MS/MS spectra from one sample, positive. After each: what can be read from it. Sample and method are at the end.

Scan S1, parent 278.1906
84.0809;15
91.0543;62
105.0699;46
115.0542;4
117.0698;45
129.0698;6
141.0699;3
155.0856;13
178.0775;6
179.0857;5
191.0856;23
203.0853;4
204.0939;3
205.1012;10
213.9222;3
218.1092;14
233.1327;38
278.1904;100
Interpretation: [M+H]+, C20H23N, CN(C)CCC=C1c2ccccc2CCc2ccccc21, Amitriptyline [level 2]. Eluted at 3.8 min.
Peaks: 278.1904 C20H24N+ precursor | 233.1327 C18H17+ loss of C2H7N | 218.1092 C17H14+• | 205.1012 C16H13+ (*C=C1c2ccccc2CCc2ccccc21) | 191.0856 C15H11+ loss of C5H13N | 179.0857 C14H11+ loss of C6H13N | 178.0775 C14H10+• | 155.0856 C12H11+ | 141.0699 C11H9+ | 129.0698 C10H9+ | 117.0698 C9H9+ | 115.0542 C9H7+ | 105.0699 C8H9+ | 91.0543 C7H7+ benzyl/tropylium | 84.0809 C5H10N+

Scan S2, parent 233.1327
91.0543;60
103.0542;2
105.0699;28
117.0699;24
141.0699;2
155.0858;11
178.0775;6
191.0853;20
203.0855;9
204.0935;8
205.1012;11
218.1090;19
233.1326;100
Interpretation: The ion is C18H17+. Eluted at 3.8 min.
Peaks: 233.1326 C18H17+ precursor | 218.1090 C17H14+• | 205.1012 C16H13+ loss of C2H4 | 204.0935 C16H12+• | 203.0855 C16H11+ loss of C2H6 | 191.0853 C15H11+ loss of C3H6 | 155.0858 C12H11+ loss of C6H6 | 141.0699 C11H9+ loss of C7H8 | 117.0699 C9H9+ | 105.0699 C8H9+ | 103.0542 C8H7+ | 91.0543 C7H7+

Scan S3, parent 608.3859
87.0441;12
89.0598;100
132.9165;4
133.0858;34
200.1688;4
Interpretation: HO-PEG13-OH, OCCOCCOCCOCCOCCOCCOCCOCCOCCOCCOCCOCCOCCO or a close isomer (C26H54O14, [M+NH4]+). Eluted at 1.6 min.
Peaks: 133.0858 C6H13O3+ | 89.0598 C4H9O2+ | 87.0441 C4H7O2+
Ranked candidates for C26H54O14 [M+NH4]+: HO-PEG13-OH, OCCOCCOCCOCCOCCOCCOCCOCCOCCOCCOCCOCCOCCO, p=48% | other, p=52%

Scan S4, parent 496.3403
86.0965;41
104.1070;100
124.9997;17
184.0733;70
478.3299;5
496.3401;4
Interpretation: Fragments are those of a lysophosphatidylcholine. Mass fits LPC 16:0, C24H50NO7P, as [M+H]+. Eluted at 7.0 min.
Peaks: 496.3401 C24H51NO7P+ precursor | 478.3299 C24H49NO6P+ loss of H2O | 184.0733 C5H15NO4P+ | 124.9997 C2H6O4P+ | 104.1070 C5H14NO+ | 86.0965 C5H12N+

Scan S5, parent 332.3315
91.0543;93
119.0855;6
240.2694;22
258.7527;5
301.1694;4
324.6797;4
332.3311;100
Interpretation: Benzyl-dimethyl-tetradecylammonium, CCCCCCCCCCCCCC[N+](C)(C)Cc1ccccc1 or a close isomer (C23H42N, [M]+). Eluted at 7.8 min.
Peaks: 332.3311 C23H42N+ precursor | 240.2694 C16H34N+ loss of C7H8 | 119.0855 C9H11+ | 91.0543 C7H7+
Ranked candidates for C23H42N [M]+: Benzyl-dimethyl-tetradecylammonium, CCCCCCCCCCCCCC[N+](C)(C)Cc1ccccc1, p=96% | other, p=4%

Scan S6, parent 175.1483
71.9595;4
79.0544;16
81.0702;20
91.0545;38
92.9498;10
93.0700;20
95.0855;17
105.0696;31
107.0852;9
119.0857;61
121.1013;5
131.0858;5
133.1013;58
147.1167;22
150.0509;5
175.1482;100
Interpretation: The ion is C13H19+. Possibly formed in the source. Eluted at 4.7 min.
Peaks: 175.1482 C13H19+ precursor | 147.1167 C11H15+ loss of C2H4 | 133.1013 C10H13+ loss of C3H6 | 131.0858 C10H11+ loss of C3H8 | 121.1013 C9H13+ loss of C4H6 | 119.0857 C9H11+ loss of C4H8 | 107.0852 C8H11+ loss of C5H8 | 105.0696 C8H9+ loss of C5H10 | 95.0855 C7H11+ loss of C6H8 | 93.0700 C7H9+ loss of C6H10 | 91.0545 C7H7+ loss of C6H12 | 81.0702 C6H9+ loss of C7H10 | 79.0544 C6H7+ loss of C7H12

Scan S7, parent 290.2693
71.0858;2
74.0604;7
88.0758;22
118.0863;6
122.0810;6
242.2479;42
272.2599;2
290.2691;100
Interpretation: Best ion formula, uncertain: C16H36NO3+. Eluted at 4.6 min.
Peaks: 290.2691 C16H36NO3+ precursor | 242.2479 C15H32NO+ loss of CH4O2 | 122.0810 C4H12NO3+ | 118.0863 C5H12NO2+ | 88.0758 C4H10NO+ | 74.0604 C3H8NO+ | 71.0858 C5H11+
Ranked candidates for C16H36NO3 [M]+: dodecyl-hydroxy-bis(2-hydroxyethyl)azanium, CCCCCCCCCCCC[N+](O)(CCO)CCO, p=29% | other, p=71%

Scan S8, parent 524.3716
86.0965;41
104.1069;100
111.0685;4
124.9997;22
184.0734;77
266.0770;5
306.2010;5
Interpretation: lysophosphatidylcholine; LPC 18:0; C26H54NO7P; [M+H]+. The spectrum gives chain length, not branching or attachment site. Eluted at 8.4 min.
Peaks: 184.0734 C5H15NO4P+ | 124.9997 C2H6O4P+ | 104.1069 C5H14NO+ | 86.0965 C5H12N+

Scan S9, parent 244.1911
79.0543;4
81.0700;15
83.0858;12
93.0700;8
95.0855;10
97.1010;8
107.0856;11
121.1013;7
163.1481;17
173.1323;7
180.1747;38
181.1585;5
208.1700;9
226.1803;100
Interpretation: C13H26NO3+; most likely C13H25NO3 as [M+H]+. No structure assigned. Eluted at 4.0 min.
Peaks: 226.1803 C13H24NO2+ loss of H2O | 208.1700 C13H22NO+ loss of 2 H2O | 181.1585 C12H21O+ loss of CH5NO2 | 180.1747 C12H22N+ loss of CH2O2 + H2O | 173.1323 C13H17+ loss of H9NO3 | 163.1481 C12H19+ loss of CH7NO3 | 121.1013 C9H13+ | 107.0856 C8H11+ | 97.1010 C7H13+ | 95.0855 C7H11+ | 93.0700 C7H9+ | 83.0858 C6H11+ | 81.0700 C6H9+ | 79.0543 C6H7+
Ranked candidates for C13H25NO3 [M+H]+: 13-amino-13-oxotridecanoic acid, NC(=O)CCCCCCCCCCCC(=O)O (in silico), p=21% | other, p=79%

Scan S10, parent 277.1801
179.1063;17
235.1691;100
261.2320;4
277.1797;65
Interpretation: The ion is C17H25O3+. Eluted at 7.9 min.
Peaks: 277.1797 C17H25O3+ precursor | 235.1691 C15H23O2+ loss of C2H2O | 179.1063 C11H15O2+ loss of C6H10O

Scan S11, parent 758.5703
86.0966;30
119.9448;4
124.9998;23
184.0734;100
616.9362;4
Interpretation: Level 3: PC 34:2 | C42H80NO8P | [M+H]+. Eluted at 9.6 min.
Peaks: 184.0734 C5H15NO4P+ | 124.9998 C2H6O4P+ | 86.0966 C5H12N+

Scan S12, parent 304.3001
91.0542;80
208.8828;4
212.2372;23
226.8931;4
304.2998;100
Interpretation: Benzododecinium, CCCCCCCCCCCC[N+](C)(C)Cc1ccccc1 or a close isomer (C21H38N, [M]+). Eluted at 6.5 min.
Peaks: 304.2998 C21H38N+ precursor | 212.2372 C14H30N+ loss of C7H8 | 91.0542 C7H7+
Ranked candidates for C21H38N [M]+: Benzododecinium, CCCCCCCCCCCC[N+](C)(C)Cc1ccccc1, p=96% | other, p=4%

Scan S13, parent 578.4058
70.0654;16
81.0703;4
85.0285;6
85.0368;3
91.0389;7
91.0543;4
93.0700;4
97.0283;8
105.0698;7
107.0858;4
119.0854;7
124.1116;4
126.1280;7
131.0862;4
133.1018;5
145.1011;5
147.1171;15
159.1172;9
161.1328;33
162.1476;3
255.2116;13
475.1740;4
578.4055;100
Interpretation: C33H56NO7+; most likely C33H55NO7 as [M+H]+. No structure assigned. Eluted at 2.8 min.
Peaks: 578.4055 C33H56NO7+ precursor | 255.2116 C19H27+ | 161.1328 C12H17+ | 159.1172 C12H15+ | 147.1171 C11H15+ | 145.1011 C11H13+ | 133.1018 C10H13+ | 131.0862 C10H11+ | 126.1280 C8H16N+ | 124.1116 C8H14N+ | 119.0854 C9H11+ | 107.0858 C8H11+ | 105.0698 C8H9+ | 97.0283 C5H5O2+ | 93.0700 C7H9+ | 91.0543 C7H7+ | 91.0389 C3H7O3+ | 85.0285 C4H5O2+ | 81.0703 C6H9+ | 70.0654 C4H8N+
Ranked candidates for C33H55NO7 [M+H]+: CC1CCC2(NC1)OC1CC3C4CCC5CC(OC6OC(CO)C(O)C(O)C6O)CCC5(C)C4CCC3(C)C1C2C, p=46% | other, p=54%

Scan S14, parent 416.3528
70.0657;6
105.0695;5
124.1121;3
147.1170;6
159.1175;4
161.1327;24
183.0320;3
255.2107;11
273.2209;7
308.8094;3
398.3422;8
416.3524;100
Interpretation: Tentative: Tomatidine (C27H45NO2, [M+H]+), CC1CCC2(NC1)OC1CC3C4CCC5CC(O)CCC5(C)C4CCC3(C)C1C2C, or a close isomer. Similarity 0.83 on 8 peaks. Eluted at 4.5 min.
Peaks: 416.3524 C27H46NO2+ precursor | 398.3422 C27H44NO+ loss of H2O | 273.2209 C19H29O+ | 255.2107 C19H27+ | 161.1327 C12H17+ | 159.1175 C12H15+ | 147.1170 C11H15+ | 124.1121 C8H14N+ | 70.0657 C4H8N+

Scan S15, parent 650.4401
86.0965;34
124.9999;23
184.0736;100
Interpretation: Lipid PC 25:1;O (C33H65NO9P, [M]+); chains and positions are not fixed. Eluted at 9.6 min.
Peaks: 184.0736 C5H15NO4P+ | 124.9999 C2H6O4P+ | 86.0965 C5H12N+

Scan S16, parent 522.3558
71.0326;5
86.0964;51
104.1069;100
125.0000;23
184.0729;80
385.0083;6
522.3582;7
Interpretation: LPC 18:1, C26H52NO7P, [M+H]+; lysophosphatidylcholine by its class-specific fragments. Eluted at 7.3 min.
Peaks: 522.3582 C26H53NO7P+ precursor | 184.0729 C5H15NO4P+ | 125.0000 C2H6O4P+ | 104.1069 C5H14NO+ | 86.0964 C5H12N+

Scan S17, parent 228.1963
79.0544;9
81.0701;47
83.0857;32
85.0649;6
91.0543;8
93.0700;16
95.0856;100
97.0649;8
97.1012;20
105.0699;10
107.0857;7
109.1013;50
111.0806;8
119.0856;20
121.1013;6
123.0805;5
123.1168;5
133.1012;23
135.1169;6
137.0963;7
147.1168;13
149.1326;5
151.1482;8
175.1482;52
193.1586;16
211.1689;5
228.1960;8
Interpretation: The ion is C13H26NO2+. Eluted at 4.7 min.
Peaks: 228.1960 C13H26NO2+ precursor | 211.1689 C13H23O2+ loss of NH3 | 193.1586 C13H21O+ loss of H2O + NH3 | 175.1482 C13H19+ loss of 2 H2O + NH3 | 151.1482 C11H19+ loss of C2H7NO2 | 149.1326 C11H17+ loss of C2H9NO2 | 147.1168 C11H15+ loss of C2H11NO2 | 135.1169 C10H15+ loss of C3H11NO2 | 133.1012 C10H13+ loss of C3H13NO2 | 123.1168 C9H15+ | 123.0805 C8H11O+ | 121.1013 C9H13+ | 119.0856 C9H11+ | 111.0806 C7H11O+ | 109.1013 C8H13+ | 107.0857 C8H11+ | 105.0699 C8H9+ | 97.1012 C7H13+ | 97.0649 C6H9O+ | 95.0856 C7H11+ | 93.0700 C7H9+ | 91.0543 C7H7+ | 85.0649 C5H9O+ | 83.0857 C6H11+ | 81.0701 C6H9+ | 79.0544 C6H7+

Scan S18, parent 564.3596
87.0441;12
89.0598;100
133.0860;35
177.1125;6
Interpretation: dodecaethylene glycol, OCCOCCOCCOCCOCCOCCOCCOCCOCCOCCOCCOCCO or a close isomer (C24H50O13, [M+NH4]+). Class: Organooxygen compounds. Eluted at 1.4 min.
Peaks: 177.1125 C8H17O4+ | 133.0860 C6H13O3+ | 89.0598 C4H9O2+ | 87.0441 C4H7O2+
Ranked candidates for C24H50O13 [M+NH4]+: dodecaethylene glycol, OCCOCCOCCOCCOCCOCCOCCOCCOCCOCCOCCOCCO, p=48% | other, p=52%

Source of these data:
Mass spectrometer: Q Exactive
Study design: Benchmark dataset of mixtures of four extracts (human serum reference material, two human fecal samples, tomato seedling) combined at defined ratios. Runs were acquired on a Q Exactive under three chromatographic conditions to test ordination methods on gradients of sample proportions.
Run type: blank
Method: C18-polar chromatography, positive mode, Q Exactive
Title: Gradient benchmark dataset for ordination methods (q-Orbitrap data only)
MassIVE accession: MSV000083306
